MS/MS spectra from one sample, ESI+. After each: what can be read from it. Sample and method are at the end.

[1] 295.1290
110.0605 Th / 9.1 <C6H8NO+>
124.0761 Th / 13.1 <C7H10NO+>
131.0862 Th / 10.9 <C10H11+>
133.0651 Th / 10.7 <C9H9O+>
137.0601 Th / 8.7 <C8H9O2+>
145.0652 Th / 9.5 <C10H9O+>
147.0805 Th / 11.1 <C10H11O+>
159.0809 Th / 13.0 <C11H11O+>
161.0602 Th / 8.5 <C10H9O2+>
161.0957 Th / 15.7
162.0911 Th / 8.3 <C10H12NO+>
164.1071 Th / 8.5 <C10H14NO+>
175.0758 Th / 17.7 <C11H11O2+>
187.0754 Th / 10.9 <C12H11O2+>
188.1080 Th / 12.2 <C12H14NO+>
189.0908 Th / 11.6 <C12H13O2+>
191.0699 Th / 9.3
203.0705 Th / 14.9 <C12H11O3+ loss of C2H8N2O2>
203.1059 Th / 10.9
204.1004 Th / 11.6
207.1142 Th / 8.8 <C11H15N2O2+ loss of C3H4O3>
220.1393 Th / 9.8
231.1038 Th / 10.7
232.0969 Th / 15.8 <C13H14NO3+ loss of CH5NO2>
234.1117 Th / 10.3
235.1076 Th / 12.2 <C12H15N2O3+ loss of C2H4O2>
249.0872 Th / 10.3 <C12H13N2O4+ loss of C2H6O>
249.1220 Th / 22.5
250.1087 Th / 10.7 <C13H16NO4+ loss of CH3NO>
259.1063 Th / 11.6
260.0907 Th / 9.0
277.0833 Th / 9.8
277.1185 Th / 52.4 <C14H17N2O4+ loss of H2O>
277.1537 Th / 8.2
278.1019 Th / 14.5
295.1285 Th / 100.0 <C14H19N2O5+ (precursor)>
-> Composition C14H19N2O5+; not identified further. Estimated probability 0.98. tR 1.9 min.

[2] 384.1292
57.0709 Th / 6.2 <C4H9+>
58.9477 Th / 5.4
74.0971 Th / 100.0 <C4H12N+>
98.0605 Th / 11.5 <C5H8NO+>
109.0648 Th / 7.0 <C7H9O+>
151.0737 Th / 8.4
164.0712 Th / 7.1 <C9H10NO2+>
189.0918 Th / 10.6 <C12H13O2+>
202.0876 Th / 7.7 <C12H12NO2+>
214.0901 Th / 8.2
232.0963 Th / 8.2
246.0767 Th / 6.2 <C13H12NO4+>
250.1091 Th / 7.2 <C13H16NO4+>
272.0914 Th / 6.5
274.1078 Th / 11.6 <C15H16NO4+>
284.0961 Th / 7.9
302.0679 Th / 7.6 <C15H12NO6+ loss of C2H10O3>
302.1035 Th / 10.9 <C16H16NO5+ loss of CH6O4>
320.0771 Th / 12.3 <C15H14NO7+ loss of C2H8O2>
320.1143 Th / 15.0 <C16H18NO6+ loss of CH2O2 + H2O>
338.1255 Th / 10.9 <C16H20NO7+ loss of CH2O2>
348.0672 Th / 7.1
348.1102 Th / 10.6
366.1214 Th / 20.2
-> Best ion formula, uncertain: C17H22NO9+. Estimated probability 0.84. tR 2.0 min.

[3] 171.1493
55.0548 Th / 5.8 <C4H7+>
58.0658 Th / 100.0 <C3H8N+>
59.0500 Th / 8.3 <C3H7O+>
72.0451 Th / 52.5 <C3H6NO+ loss of C6H13N>
83.0862 Th / 14.6 <C6H11+ loss of C3H8N2O>
89.0715 Th / 57.0 <C3H9N2O+ loss of C6H10>
125.1077 Th / 10.2 <C7H13N2+ loss of C2H6O>
144.1021 Th / 25.8
148.9770 Th / 6.0
171.1493 Th / 53.5 <C9H19N2O+ (precursor)>
-> Likely formula C9H18N2O ([M+H]+, ion C9H19N2O+). Estimated probability 0.92. tR 2.0 min.
Possible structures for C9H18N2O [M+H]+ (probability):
  3-Cyclohexyl-1,1-dimethylurea, CN(C)C(=O)NC1CCCCC1: 42%
  other: 58%

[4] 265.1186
105.0701 Th / 8.4 <C8H9+>
107.0860 Th / 6.0 <C8H11+>
119.0857 Th / 5.2 <C9H11+>
121.0651 Th / 7.2 <C8H9O+>
124.0758 Th / 5.2 <C7H10NO+>
131.0856 Th / 7.6 <C10H11+>
133.0649 Th / 6.9 <C9H9O+>
133.1014 Th / 5.8 <C10H13+>
145.0651 Th / 4.8 <C10H9O+>
145.1011 Th / 5.0 <C11H13+>
147.0807 Th / 8.7 <C10H11O+>
149.0595 Th / 6.3 <C9H9O2+>
159.0809 Th / 5.7 <C11H11O+>
163.0751 Th / 5.7 <C10H11O2+>
173.0961 Th / 7.4 <C12H13O+ loss of CH4N2O3>
174.0917 Th / 6.6 <C11H12NO+ loss of C2H5NO3>
176.1074 Th / 7.2 <C11H14NO+ loss of C2H3NO3>
177.0910 Th / 8.3 <C11H13O2+ loss of C2H4N2O2>
177.1397 Th / 4.9 <C11H17N2+ loss of C2O4>
178.0858 Th / 6.0
191.0691 Th / 4.9
192.1029 Th / 5.3 <C11H14NO2+ loss of C2H3NO2>
202.0867 Th / 9.1 <C12H12NO2+ loss of CH5NO2>
203.1186 Th / 7.5 <C12H15N2O+ loss of CH2O3>
219.0630 Th / 5.3
219.1129 Th / 11.0 <C12H15N2O2+ loss of CH2O2>
219.1491 Th / 9.0
220.0972 Th / 10.7 <C12H14NO3+ loss of CH3NO>
221.1283 Th / 5.7 <C12H17N2O2+ loss of CO2>
229.0980 Th / 35.6 <C13H13N2O2+ loss of 2 H2O>
233.1287 Th / 10.1
237.1247 Th / 5.2 <C12H17N2O3+ loss of CO>
247.1077 Th / 53.7 <C13H15N2O3+ loss of H2O>
247.1434 Th / 37.5
248.0914 Th / 7.6
265.1187 Th / 100.0 <C13H17N2O4+ (precursor)>
-> Composition C13H17N2O4+; not identified further. Estimated probability 0.99. tR 2.0 min.

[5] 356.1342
57.0705 Th / 8.9 <C4H9+>
74.0970 Th / 100.0 <C4H12N+>
107.8826 Th / 5.6
113.0599 Th / 5.3 <C6H9O2+>
134.0604 Th / 5.7 <C8H8NO+>
145.0638 Th / 6.6
147.0803 Th / 6.3 <C10H11O+>
159.0803 Th / 6.2 <C11H11O+>
162.0909 Th / 6.4
201.0909 Th / 5.7 <C13H13O2+>
202.0863 Th / 6.8 <C12H12NO2+>
204.0669 Th / 7.2 <C11H10NO3+>
206.0809 Th / 7.1
219.7881 Th / 22.4
220.0979 Th / 10.7 <C12H14NO3+>
232.0973 Th / 11.1 <C13H14NO3+>
246.0771 Th / 9.1 <C13H12NO4+>
246.1120 Th / 6.6
257.0804 Th / 7.5
264.0883 Th / 10.1 <C13H14NO5+ loss of C3H8O3>
274.0692 Th / 6.2
274.1078 Th / 8.8 <C15H16NO4+ loss of CH6O4>
278.1032 Th / 7.0 <C14H16NO5+ loss of C2H6O3>
292.0827 Th / 17.6 <C14H14NO6+ loss of C2H8O2>
292.1181 Th / 17.9 <C15H18NO5+ loss of CH2O2 + H2O>
296.1129 Th / 7.0
302.1046 Th / 8.7
310.0943 Th / 16.1
310.1326 Th / 6.8
320.0758 Th / 13.6
320.1143 Th / 17.1 <C16H18NO6+ loss of 2 H2O>
338.0872 Th / 21.1
338.1255 Th / 12.7 <C16H20NO7+ loss of H2O>
339.1065 Th / 7.4
-> Composition C16H22NO8+; not identified further. Estimated probability 0.94. tR 2.0 min.

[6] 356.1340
57.0705 Th / 7.9 <C4H9+>
69.0340 Th / 5.5 <C4H5O+>
74.0970 Th / 100.0 <C4H12N+>
84.0444 Th / 5.0 <C4H6NO+>
119.0856 Th / 5.1 <C9H11+>
124.0750 Th / 7.3
150.0911 Th / 4.8 <C9H12NO+>
152.0706 Th / 6.6 <C8H10NO2+>
159.0819 Th / 6.0 <C11H11O+>
165.0556 Th / 4.8 <C9H9O3+>
175.0762 Th / 6.3 <C11H11O2+>
190.0878 Th / 5.5 <C11H12NO2+>
203.1047 Th / 5.0
206.0808 Th / 5.3
218.0602 Th / 22.8
218.0843 Th / 8.0
220.0966 Th / 8.0 <C12H14NO3+>
232.0961 Th / 6.7
246.0784 Th / 5.4
246.1123 Th / 6.0
248.0928 Th / 6.9 <C13H14NO4+>
250.1052 Th / 4.9
256.1024 Th / 5.2
264.0878 Th / 8.6 <C13H14NO5+ loss of C3H8O3>
274.1080 Th / 6.9 <C15H16NO4+ loss of CH6O4>
278.1030 Th / 12.5 <C14H16NO5+ loss of C2H6O3>
292.0851 Th / 9.8
292.1189 Th / 13.8 <C15H18NO5+ loss of CH2O2 + H2O>
303.3362 Th / 7.4
310.0901 Th / 7.1
310.1290 Th / 6.2 <C15H20NO6+ loss of CH2O2>
320.0759 Th / 5.6
320.1133 Th / 9.0 <C16H18NO6+ loss of 2 H2O>
338.0853 Th / 7.5
338.1263 Th / 14.5
356.1359 Th / 7.7 <C16H22NO8+ (precursor)>
-> Composition C16H22NO8+; not identified further. Estimated probability 0.94. tR 2.4 min.

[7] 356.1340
57.0707 Th / 9.1 <C4H9+>
69.0343 Th / 4.5 <C4H5O+>
74.0971 Th / 100.0 <C4H12N+>
98.0611 Th / 4.2 <C5H8NO+>
99.0450 Th / 5.8 <C5H7O2+>
105.0700 Th / 4.8 <C8H9+>
124.0759 Th / 6.1 <C7H10NO+>
133.1009 Th / 4.9 <C10H13+>
152.0701 Th / 5.1
159.0798 Th / 7.0
180.0660 Th / 5.0 <C9H10NO3+>
185.0957 Th / 4.9
189.0916 Th / 5.3 <C12H13O2+>
201.0911 Th / 4.4 <C13H13O2+>
218.0820 Th / 8.0 <C12H12NO3+>
218.1490 Th / 8.0
218.1747 Th / 13.8
220.0974 Th / 5.9 <C12H14NO3+>
222.1154 Th / 5.6
231.1018 Th / 6.0 <C14H15O3+>
232.0980 Th / 5.2 <C13H14NO3+>
260.0923 Th / 7.2 <C14H14NO4+ loss of C2H8O4>
264.0862 Th / 6.4
264.1182 Th / 4.5
274.1091 Th / 9.9 <C15H16NO4+ loss of CH6O4>
275.0925 Th / 5.0 <C15H15O5+ loss of CH7NO3>
278.1017 Th / 5.0
292.0841 Th / 6.0
292.1194 Th / 11.2 <C15H18NO5+ loss of CH2O2 + H2O>
293.1035 Th / 5.6 <C15H17O6+ loss of CH5NO2>
296.1142 Th / 4.2 <C14H18NO6+ loss of C2H4O2>
303.3427 Th / 6.1
320.1141 Th / 8.9 <C16H18NO6+ loss of 2 H2O>
338.1245 Th / 12.7 <C16H20NO7+ loss of H2O>
-> Composition C16H22NO8+; not identified further. Estimated probability 0.98. tR 2.6 min.

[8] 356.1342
57.0706 Th / 7.1 <C4H9+>
69.0345 Th / 4.5 <C4H5O+>
74.0970 Th / 100.0 <C4H12N+>
124.0755 Th / 4.4 <C7H10NO+>
136.0758 Th / 4.1 <C8H10NO+>
161.0958 Th / 4.1 <C11H13O+>
185.0963 Th / 4.3 <C13H13O+>
206.1157 Th / 4.2
232.0983 Th / 6.4 <C13H14NO3+>
234.1123 Th / 5.1
246.0823 Th / 4.4
246.1154 Th / 5.3
250.1068 Th / 5.9
264.0922 Th / 4.8
274.1111 Th / 4.2
278.1020 Th / 5.3
292.0837 Th / 4.9
292.1175 Th / 11.9
296.1140 Th / 6.3 <C14H18NO6+ loss of C2H4O2>
311.1587 Th / 4.9
320.1126 Th / 13.1
320.1506 Th / 4.1
321.0975 Th / 7.3 <C16H17O7+ loss of H2O + NH3>
324.1052 Th / 4.2
338.1239 Th / 13.0 <C16H20NO7+ loss of H2O>
356.1391 Th / 10.9 <C16H22NO8+ (precursor)>
-> Composition C16H22NO8+; not identified further. Estimated probability 0.98. tR 2.7 min.

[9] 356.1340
57.0706 Th / 7.6 <C4H9+>
74.0971 Th / 100.0 <C4H12N+>
83.0498 Th / 5.6 <C5H7O+>
86.0119 Th / 4.1
101.0602 Th / 4.2 <C5H9O2+>
163.0755 Th / 4.5 <C10H11O2+>
187.1107 Th / 4.8
191.0706 Th / 4.8 <C11H11O3+>
220.0973 Th / 6.0 <C12H14NO3+>
220.2301 Th / 11.3
232.0965 Th / 5.5
246.1155 Th / 5.6
247.0959 Th / 7.0
260.0927 Th / 4.1 <C14H14NO4+ loss of C2H8O4>
274.1095 Th / 4.7
278.1041 Th / 5.3 <C14H16NO5+ loss of C2H6O3>
292.0819 Th / 5.0 <C14H14NO6+ loss of C2H8O2>
292.1184 Th / 10.4 <C15H18NO5+ loss of CH2O2 + H2O>
310.1294 Th / 9.6 <C15H20NO6+ loss of CH2O2>
320.1144 Th / 9.7 <C16H18NO6+ loss of 2 H2O>
321.0960 Th / 6.4
338.1234 Th / 15.9
-> Composition C16H22NO8+; not identified further. Estimated probability 0.98. tR 2.9 min.

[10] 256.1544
55.0549 Th / 9.6 <C4H7+>
58.0658 Th / 42.4 <C3H8N+>
69.0705 Th / 10.9 <C5H9+>
73.0654 Th / 9.0 <C4H9O+>
83.0861 Th / 100.0 <C6H11+>
101.0601 Th / 40.8 <C5H9O2+>
110.0968 Th / 9.9 <C7H12N+>
118.0866 Th / 38.7 <C5H12NO2+>
124.0759 Th / 13.8 <C7H10NO+>
154.0858 Th / 4.7 <C8H12NO2+>
168.1384 Th / 34.9 <C10H18NO+ loss of C3H4O3>
196.0982 Th / 25.7 <C10H14NO3+ loss of C3H8O>
196.1331 Th / 91.4 <C11H18NO2+ loss of C2H4O2>
210.1133 Th / 6.2 <C11H16NO3+ loss of C2H6O>
220.0112 Th / 5.9
224.1281 Th / 27.2 <C12H18NO3+ loss of CH4O>
228.1605 Th / 21.2 <C12H22NO3+ loss of CO>
238.1059 Th / 13.2
-> Composition C13H22NO4+; not identified further. Likely class: Carboxylic acids and derivatives. Estimated probability 0.96. tR 3.2 min.

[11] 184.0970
97.0652 Th / 4.4 <C6H9O+ loss of C3H5NO2>
110.0606 Th / 6.5 <C6H8NO+ loss of C3H6O2>
122.0967 Th / 4.9 <C8H12N+ loss of CH2O3>
124.0759 Th / 100.0 <C7H10NO+ loss of C2H4O2>
138.0914 Th / 26.2 <C8H12NO+ loss of CH2O2>
166.0863 Th / 19.3 <C9H12NO2+ loss of H2O>
166.1228 Th / 10.0
184.0971 Th / 38.8 <C9H14NO3+ (precursor)>
-> Composition C9H14NO3+; not identified further. Estimated probability 1.00. tR 3.2 min.

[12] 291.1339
96.0812 Th / 4.3 <C6H10N+>
119.0858 Th / 5.3 <C9H11+>
124.0760 Th / 100.0 <C7H10NO+>
131.0858 Th / 5.5 <C10H11+>
133.0650 Th / 4.8 <C9H9O+>
135.0809 Th / 4.4 <C9H11O+>
136.0753 Th / 8.3 <C8H10NO+>
143.0860 Th / 6.9 <C11H11+>
145.1014 Th / 7.9 <C11H13+>
157.1016 Th / 8.6 <C12H13+>
159.1172 Th / 4.9 <C12H15+>
161.0967 Th / 5.3 <C11H13O+>
168.0660 Th / 8.1 <C8H10NO3+>
171.0806 Th / 4.9 <C12H11O+>
171.1175 Th / 7.7 <C13H15+>
173.0966 Th / 5.6 <C12H13O+>
175.0755 Th / 6.2 <C11H11O2+>
175.1117 Th / 4.9 <C12H15O+>
185.0952 Th / 9.3
189.0915 Th / 7.1 <C12H13O2+>
199.0762 Th / 6.6 <C13H11O2+ loss of C2H8N2O2>
199.1114 Th / 10.9
202.1228 Th / 7.2 <C13H16NO+ loss of C2H3NO3>
203.1073 Th / 7.0 <C13H15O2+ loss of C2H4N2O2>
217.0868 Th / 6.1 <C13H13O3+ loss of C2H6N2O>
227.1079 Th / 5.2
228.1024 Th / 5.2 <C14H14NO2+ loss of CH5NO2>
229.1336 Th / 5.3 <C14H17N2O+ loss of CH2O3>
231.1031 Th / 6.2 <C14H15O3+ loss of CH4N2O>
245.0818 Th / 4.2 <C14H13O4+ loss of CH6N2>
245.1294 Th / 90.9 <C14H17N2O2+ loss of CH2O2>
246.1126 Th / 7.1 <C14H16NO3+ loss of CH3NO>
247.1436 Th / 6.1
273.1195 Th / 8.8
274.1069 Th / 4.3
291.1333 Th / 62.7 <C15H19N2O4+ (precursor)>
-> Likely formula C15H18N2O4 ([M+H]+, ion C15H19N2O4+). Estimated probability 0.75. tR 3.4 min.

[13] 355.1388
57.0708 Th / 9.9 <C4H9+>
59.0499 Th / 32.7 <C3H7O+>
74.0971 Th / 94.4
75.1004 Th / 16.6
83.0498 Th / 10.3 <C5H7O+>
87.0447 Th / 11.8 <C4H7O2+>
89.0603 Th / 100.0 <C4H9O2+>
107.0860 Th / 10.4 <C8H11+>
109.0652 Th / 9.0 <C7H9O+>
119.0858 Th / 7.8 <C9H11+>
133.0863 Th / 39.6 <C6H13O3+>
145.1016 Th / 10.5 <C11H13+>
147.0808 Th / 11.9 <C10H11O+>
157.1016 Th / 10.4 <C12H13+>
159.0809 Th / 9.2 <C11H11O+>
161.0963 Th / 8.5 <C11H13O+>
173.0963 Th / 9.2 <C12H13O+>
175.1123 Th / 10.3 <C12H15O+>
177.0918 Th / 9.3 <C11H13O2+>
185.0968 Th / 9.3 <C13H13O+>
189.0913 Th / 12.8 <C12H13O2+>
191.0708 Th / 7.7 <C11H11O3+>
191.1074 Th / 8.0 <C12H15O2+>
203.1073 Th / 15.7 <C13H15O2+>
205.0860 Th / 10.0 <C12H13O3+>
211.1121 Th / 7.9 <C15H15O+>
217.0862 Th / 7.8 <C13H13O3+>
217.1227 Th / 9.2 <C14H17O2+>
217.8293 Th / 19.8
219.1023 Th / 8.9 <C13H15O3+>
227.1069 Th / 11.6 <C15H15O2+>
231.1027 Th / 10.9 <C14H15O3+>
245.0822 Th / 7.8 <C14H13O4+>
245.1178 Th / 14.1 <C15H17O3+>
273.1127 Th / 14.5 <C16H17O4+ loss of CH6O4>
291.1253 Th / 13.1
-> Likely formula C17H22O8 ([M+H]+, ion C17H23O8+). Estimated probability 0.97. tR 3.5 min.

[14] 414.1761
57.0707 Th / 9.7 <C4H9+>
74.0971 Th / 100.0
218.0980 Th / 10.5 <C16H12N+>
333.1330 Th / 4.6
-> Composition C19H28NO9+; not identified further. Estimated probability 0.92. tR 3.5 min.

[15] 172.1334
55.0550 Th / 4.9 <C4H7+>
59.0499 Th / 5.4 <C3H7O+>
67.0549 Th / 76.3 <C5H7+>
71.0499 Th / 4.0 <C4H7O+>
81.0705 Th / 8.0 <C6H9+ loss of C3H9NO2>
83.0862 Th / 7.9 <C6H11+ loss of C3H7NO2>
95.0861 Th / 6.8 <C7H11+ loss of C2H7NO2>
109.1016 Th / 100.0 <C8H13+ loss of CH5NO2>
119.0858 Th / 7.5 <C9H11+ loss of 2 H2O + NH3>
130.9667 Th / 4.3
137.0964 Th / 4.8 <C9H13O+ loss of H2O + NH3>
148.9773 Th / 12.4
155.1067 Th / 7.5 <C9H15O2+ loss of NH3>
-> Likely formula C9H14O2 ([M+NH4]+, ion C9H18NO2+). Estimated probability 0.94. tR 3.5 min.

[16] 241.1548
58.0659 Th / 49.3 <C3H8N+>
71.0498 Th / 9.0 <C4H7O+>
86.0606 Th / 14.1 <C4H8NO+>
89.0602 Th / 8.3
125.1074 Th / 28.3 <C7H13N2+>
153.1024 Th / 100.0 <C8H13N2O+ loss of C4H8O2>
171.1130 Th / 67.1 <C8H15N2O2+ loss of C4H6O>
241.1546 Th / 47.3 <C12H21N2O3+ (precursor)>
-> Composition C12H21N2O3+; not identified further. Estimated probability 0.96. tR 3.7 min.

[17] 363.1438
74.0971 Th / 63.1
83.0496 Th / 42.2 <C5H7O+>
119.0856 Th / 35.3 <C9H11+>
143.0854 Th / 46.0 <C11H11+>
145.1010 Th / 42.7 <C11H13+>
157.1013 Th / 64.7 <C12H13+>
159.0802 Th / 37.1 <C11H11O+>
159.1167 Th / 48.0 <C12H15+>
161.0959 Th / 37.5 <C11H13O+>
171.1168 Th / 42.5 <C13H15+>
173.0959 Th / 47.7 <C12H13O+>
183.1168 Th / 43.0 <C14H15+>
185.0958 Th / 46.1 <C13H13O+>
197.0956 Th / 43.7
199.1116 Th / 41.5 <C14H15O+>
201.0906 Th / 48.4
211.1115 Th / 73.2
213.1270 Th / 41.5
215.1062 Th / 45.2
225.0914 Th / 43.5 <C15H13O2+>
225.1265 Th / 47.3
227.1441 Th / 37.4 <C16H19O+>
229.1220 Th / 64.7
239.1060 Th / 41.1
243.1018 Th / 47.6 <C15H15O3+>
243.1370 Th / 56.6
253.1225 Th / 53.2 <C17H17O2+>
257.1172 Th / 70.8
271.0964 Th / 39.6
271.1325 Th / 76.9
285.1124 Th / 41.8 <C17H17O4+ loss of C2H6O3>
299.1283 Th / 79.9 <C18H19O4+ loss of CH2O2 + H2O>
317.1406 Th / 68.6
327.1224 Th / 40.4
345.1350 Th / 98.5 <C19H21O6+ loss of H2O>
363.1458 Th / 100.0 <C19H23O7+ (precursor)>
-> Likely formula C19H22O7 ([M+H]+, ion C19H23O7+). Estimated probability 0.92. tR 3.9 min.
Possible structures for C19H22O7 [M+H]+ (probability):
  Nagilactone C, CC(C)c1oc(=O)cc2c1C(O)C1OC(=O)C3(C)C(O)C4OC4C2(C)C13: 28%
  other: 72%

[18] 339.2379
59.0499 Th / 100.0 <C3H7O+>
69.0341 Th / 10.6 <C4H5O+>
74.0970 Th / 27.2
89.0602 Th / 90.6 <C4H9O2+>
93.0702 Th / 10.6 <C7H9+>
103.0758 Th / 29.1 <C5H11O2+>
107.0857 Th / 12.2 <C8H11+>
109.0648 Th / 10.7 <C7H9O+>
119.0856 Th / 14.7 <C9H11+>
135.0805 Th / 15.6 <C9H11O+>
147.0799 Th / 12.8
147.1161 Th / 10.4
157.1009 Th / 11.0 <C12H13+>
159.1166 Th / 11.9 <C12H15+>
161.0957 Th / 12.2 <C11H13O+>
163.0751 Th / 10.6 <C10H11O2+>
171.1165 Th / 13.7 <C13H15+>
173.0961 Th / 15.7 <C12H13O+>
175.0757 Th / 11.3
175.1118 Th / 11.9 <C12H15O+>
177.0908 Th / 11.4 <C11H13O2+>
187.1121 Th / 18.2
189.0908 Th / 12.4
201.0906 Th / 12.2
201.1271 Th / 11.6
205.1215 Th / 12.0
215.1065 Th / 20.2
219.1008 Th / 11.3
229.1232 Th / 19.5
233.1169 Th / 12.3
247.1325 Th / 13.5
257.1173 Th / 18.0
261.1121 Th / 14.3
275.1277 Th / 23.3
293.1403 Th / 12.0
321.1332 Th / 13.0
-> Likely formula C16H34O7 ([M+H]+, ion C16H35O7+). Likely class: Organooxygen compounds. Estimated probability 0.92. tR 4.4 min.

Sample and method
Source given for the study: environmental samples
Mass spectrometer: Q Exactive HF
Preparation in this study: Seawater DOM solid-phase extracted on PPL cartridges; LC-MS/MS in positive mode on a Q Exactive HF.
Sample metadata: method: LC-MS/MS positive mode, Q Exactive HF; extract: PPL solid-phase extraction; setting: ocean cast 12; material: seawater dissolved organic matter
Project: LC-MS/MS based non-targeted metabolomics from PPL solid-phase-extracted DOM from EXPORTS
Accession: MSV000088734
